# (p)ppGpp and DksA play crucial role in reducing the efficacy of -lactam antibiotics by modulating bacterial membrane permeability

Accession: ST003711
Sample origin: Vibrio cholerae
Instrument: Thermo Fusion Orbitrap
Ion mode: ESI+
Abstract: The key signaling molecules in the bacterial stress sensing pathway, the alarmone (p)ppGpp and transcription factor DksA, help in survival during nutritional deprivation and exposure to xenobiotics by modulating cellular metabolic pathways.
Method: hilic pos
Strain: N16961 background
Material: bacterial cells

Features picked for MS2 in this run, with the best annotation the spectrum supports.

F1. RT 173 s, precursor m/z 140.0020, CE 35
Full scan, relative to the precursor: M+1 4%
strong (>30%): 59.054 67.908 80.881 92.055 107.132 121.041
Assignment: Unassigned.

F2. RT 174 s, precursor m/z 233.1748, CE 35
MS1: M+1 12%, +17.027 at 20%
strong (>30%): 57.034 [C3H5O+] 59.049 [C3H7O+]
medium (5-30%): 214.246 227.115
weak (<5%): 52.992 187.145
Assignment: Ion formula C12H25O4+; adduct and structure open.
Chance of each structure: Tetrapropylene glycol, CC(O)COC(C)COC(C)COC(C)CO as [M+H-H2O]+, p=0.05 | 3-[3-(3-prop-2-enoxypropoxy)propoxy]propan-1-ol, C=CCOCCCOCCCOCCCO as [M+H]+, p=0.04 | CC=COC(C)COCC(C)OCC(C)O as [M+H]+ (in silico), p=0.03 | not listed, p=0.88

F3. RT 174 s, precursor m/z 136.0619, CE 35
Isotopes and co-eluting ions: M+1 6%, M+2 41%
strong (>30%): 136.062 [precursor]
medium (5-30%): 109.011 114.905 119.036 [C5H3N4+ loss of NH3]
weak (<5%): 87.872
Assignment: Ion formula C5H6N5+; adduct and structure open.

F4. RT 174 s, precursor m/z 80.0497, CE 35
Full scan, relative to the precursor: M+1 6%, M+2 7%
strong (>30%): 80.050 [precursor]
medium (5-30%): 53.039 [C4H5+ loss of HCN]
weak (<5%): 63.998 68.899
Assignment: Ion formula C5H6N+; adduct and structure open. Possibly formed in the source.

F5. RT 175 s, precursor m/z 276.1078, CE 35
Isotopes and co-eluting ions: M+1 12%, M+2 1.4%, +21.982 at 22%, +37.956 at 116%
strong (>30%): 138.056 [C7H8NO2+]
medium (5-30%): 59.049 [C3H7O+] 84.045 [C4H6NO+] 96.045 [C5H6NO+] 98.060 [C5H8NO+] 126.055 [C6H8NO2+] 144.066 [C6H10NO3+] 168.066 [C8H10NO3+] 186.077 [C8H12NO4+ loss of C3H6O3]
weak (<5%): 69.034 71.086 81.034 97.029 [C5H5O2+] 109.029 [C6H5O2+]
Assignment: Ion formula C11H18NO7+; adduct and structure open.

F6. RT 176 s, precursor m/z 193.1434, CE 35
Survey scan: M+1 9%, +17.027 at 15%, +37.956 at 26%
strong (>30%): 59.050 [C3H7O+]
medium (5-30%): 57.950
weak (<5%): 89.911 99.082 [C6H11O+ loss of C3H10O3] 122.153
Assignment: Ion formula C9H21O4+; adduct and structure open.

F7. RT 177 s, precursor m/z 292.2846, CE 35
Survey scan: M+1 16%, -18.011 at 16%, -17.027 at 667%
strong (>30%): 57.070 [C4H9+] 59.049 [C3H7O+] 71.086 [C5H11+] 85.102 [C6H13+]
medium (5-30%): 117.091 [C6H13O2+] 135.102 [C6H15O3+]
weak (<5%): 57.034 69.070 82.922 114.894 138.055 175.002 176.006 241.951
Assignment: Ion C16H38NO3+, likely [M+NH4]+ of C16H34O3; structure open.

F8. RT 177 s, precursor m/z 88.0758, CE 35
strong (>30%): 60.045 [C2H6NO+ loss of C2H4] 88.076 [precursor]
medium (5-30%): 62.032 65.978 70.065 [C4H8N+ loss of H2O]
Assignment: Ion C4H10NO+, likely [M+H]+ of C4H9NO; structure open.
Chance of each structure for C4H9NO [M+H]+: N-ethylacetamide, CCNC(C)=O, p=0.30 | not listed, p=0.70

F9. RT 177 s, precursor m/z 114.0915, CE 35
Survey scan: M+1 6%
strong (>30%): 114.092 [precursor]
medium (5-30%): 69.070 [C5H9+ loss of CH3NO] 79.055 [C6H7+ loss of H2O + NH3] 96.081 [C6H10N+ loss of H2O]
weak (<5%): 55.018 [C3H3O+ loss of C3H9N] 55.054 [C4H7+ loss of C2H5NO] 67.054 [C5H7+ loss of CH5NO] 68.050 [C4H6N+ loss of C2H6O] 71.049 [C4H7O+ loss of C2H5N] 72.081 [C4H10N+ loss of C2H2O] 81.964 86.097 [C5H12N+ loss of CO] 95.049 97.065 [C6H9O+ loss of NH3]
Assignment: Ion formula C6H12NO+; adduct and structure open.

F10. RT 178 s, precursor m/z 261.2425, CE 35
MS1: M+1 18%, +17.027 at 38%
strong (>30%): 57.070 [C4H9+] 59.049 [C3H7O+] 103.076 [C5H11O2+] 112.896
medium (5-30%): 71.086 [C5H11+] 85.102 [C6H13+] 128.013
weak (<5%): 118.979 209.988
Assignment: Ion C15H33O3+, likely [M+H]+ of C15H32O3; structure open. Likely class: Organooxygen compounds.
Chance of each structure for C15H32O3 [M+H]+: 1-[2-(2-methoxyethoxy)ethoxy]decane, CCCCCCCCCCOCCOCCOC, p=0.45 | not listed, p=0.55

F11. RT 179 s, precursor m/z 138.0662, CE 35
strong (>30%): 96.045 [C5H6NO+ loss of CH2N2]
medium (5-30%): 56.013 [C2H2NO+ loss of C4H6N2] 68.050 [C4H6N+ loss of C2H2N2O] 69.034 [C4H5O+ loss of C2H3N3] 82.065 [C5H8N+ loss of CN2O] 97.029
weak (<5%): 121.018
Assignment: Ion formula C6H8N3O+; adduct and structure open.

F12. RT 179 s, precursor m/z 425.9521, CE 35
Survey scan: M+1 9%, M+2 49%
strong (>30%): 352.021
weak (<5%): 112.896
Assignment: Unknown.

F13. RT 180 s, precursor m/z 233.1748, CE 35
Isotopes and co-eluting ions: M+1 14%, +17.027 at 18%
strong (>30%): 57.034 [C3H5O+] 59.050 [C3H7O+]
medium (5-30%): 75.990 86.970
Assignment: Ion formula C12H25O4+; adduct and structure open.
Chance of each structure: CC=COC(C)COCC(C)OCC(C)O as [M+H]+ (in silico), p=0.07 | Tetrapropylene glycol, CC(O)COC(C)COC(C)COC(C)CO as [M+H-H2O]+, p=0.05 | 3-[3-(3-prop-2-enoxypropoxy)propoxy]propan-1-ol, C=CCOCCCOCCCOCCCO as [M+H]+, p=0.04 | not listed, p=0.84

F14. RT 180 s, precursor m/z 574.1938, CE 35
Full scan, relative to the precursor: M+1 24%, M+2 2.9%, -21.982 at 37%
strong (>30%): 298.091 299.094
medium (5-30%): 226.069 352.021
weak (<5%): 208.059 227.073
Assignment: Not annotated.

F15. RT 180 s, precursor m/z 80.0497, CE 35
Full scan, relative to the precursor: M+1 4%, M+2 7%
strong (>30%): 80.050 [precursor]
medium (5-30%): 53.039 [C4H5+ loss of HCN]
weak (<5%): 62.955 63.998
Assignment: Ion formula C5H6N+; adduct and structure open. Possibly formed in the source.

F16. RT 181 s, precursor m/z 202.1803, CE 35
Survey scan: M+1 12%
strong (>30%): 62.060 [C2H8NO+] 102.092 [C5H12NO+] 202.181 [precursor]
medium (5-30%): 84.081 [C5H10N+ tetrahydropyridinium (piperidine type)] 85.065 [C5H9O+]
weak (<5%): 58.065 [C3H8N+] 81.070 [C6H9+] 83.086 [C6H11+] 123.117 [C9H15+ loss of C2H9NO2]
Assignment: Level 2: 4-Hydroxy-1-(2-hydroxyethyl)-2,2,6,6-tetramethylpiperidine | C11H23NO2 | [M+H]+ | CC1(C)CC(O)CC(C)(C)N1CCO

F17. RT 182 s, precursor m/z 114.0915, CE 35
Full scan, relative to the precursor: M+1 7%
strong (>30%): 114.092 [precursor]
medium (5-30%): 55.055 [C4H7+ loss of C2H5NO] 69.070 [C5H9+ loss of CH3NO] 79.055 [C6H7+ loss of H2O + NH3] 96.081 [C6H10N+ loss of H2O]
weak (<5%): 55.018 [C3H3O+ loss of C3H9N] 67.054 [C5H7+ loss of CH5NO] 68.050 [C4H6N+ loss of C2H6O] 72.081 [C4H10N+ loss of C2H2O] 77.039 90.087 95.050 97.065 [C6H9O+ loss of NH3]
Assignment: Ion formula C6H12NO+; adduct and structure open.

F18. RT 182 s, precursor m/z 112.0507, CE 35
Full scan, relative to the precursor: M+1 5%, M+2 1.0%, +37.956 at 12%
strong (>30%): 95.024 [C4H3N2O+ loss of NH3] 112.051 [precursor]
medium (5-30%): 67.029 [C3H3N2+ loss of CH3NO] 68.013 [C3H2NO+ loss of CH4N2] 69.045 [C3H5N2+ loss of HNCO] 94.040 [C4H4N3+ loss of H2O]
weak (<5%): 52.018 [C3H2N+ loss of CH4N2O]
Assignment: [M+H]+, C4H5N3O, N=c1ccnc(O)[nH]1, Cytosine [level 2]

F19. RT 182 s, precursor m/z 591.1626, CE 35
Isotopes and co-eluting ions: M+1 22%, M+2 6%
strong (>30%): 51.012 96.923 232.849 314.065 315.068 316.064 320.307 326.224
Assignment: No annotation.

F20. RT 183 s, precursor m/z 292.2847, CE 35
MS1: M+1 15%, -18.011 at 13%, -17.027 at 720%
strong (>30%): 57.070 [C4H9+] 59.050 [C3H7O+] 71.086 [C5H11+] 85.102 [C6H13+]
medium (5-30%): 117.091 [C6H13O2+] 135.102 [C6H15O3+]
weak (<5%): 57.034 62.078 77.097 83.086 114.894 138.055 150.013 183.075
Assignment: Ion C16H38NO3+, likely [M+NH4]+ of C16H34O3; structure open.
